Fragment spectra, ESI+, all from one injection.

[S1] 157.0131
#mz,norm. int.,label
78.997,22,
86.060,21,
88.969,35,
90.948,52,
97.008,135,
106.992,140,
107.951,23,
111.008,999,C5H3O3+
112.011,59,
112.076,216,
114.092,28,
114.972,21,
116.071,72,
125.003,375,
125.961,61,
128.951,210,
129.018,218,C5H5O4+
135.945,94,
139.003,761,
140.006,61,
144.967,21,
146.961,157,
153.956,90,
157.013,70,precursor
Identity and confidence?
Composition C6H5O5+; not identified further. Estimated probability 1.00. RT = 0.7 min.
Possible structures (probability): Citric acid, O=C(O)CC(O)(CC(=O)O)C(=O)O as [M+H-2H2O]+ 0.30; 2-(2,5-dioxofuran-3-yl)acetic acid, O=C(O)CC1=CC(=O)OC1=O as [M+H]+ 0.17; 2,6-dioxo-3H-pyran-5-carboxylic acid, O=C1CC=C(C(=O)O)C(=O)O1 as [M+H]+ 0.09; O=C1C=C(C(=O)O)CC(=O)O1 as [M+H]+ 0.08; 2-(3-hydroxy-5-oxofuran-2-ylidene)acetic acid, O=C(O)C=C1OC(=O)C=C1O as [M+H]+ 0.03; something else 0.33

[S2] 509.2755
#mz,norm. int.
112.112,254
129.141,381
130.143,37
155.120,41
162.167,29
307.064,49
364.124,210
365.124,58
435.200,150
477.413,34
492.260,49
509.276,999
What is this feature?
Unassigned. RT = 0.9 min

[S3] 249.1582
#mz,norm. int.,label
81.035,24,C5H5O+
84.961,20,
85.030,71,
86.061,20,
87.045,21,C4H7O2+
97.029,22,C5H5O2+
99.853,18,
127.040,31,
136.074,173,C6H11NNaO+
183.016,88,
184.018,20,
249.157,999,precursor
Which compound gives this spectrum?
Composition C12H22N2NaO2+; not identified further. This ion alone may not settle the call. Estimated probability 0.95. RT = 1.0 min

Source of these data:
Sample origin: Zea mays
MS platform: Q-Exactive
Study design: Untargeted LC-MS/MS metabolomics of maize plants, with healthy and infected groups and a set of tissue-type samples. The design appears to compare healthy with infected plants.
Health: infected
Method: Q-Exactive LC-MS/MS
Project: 3D-Maize I
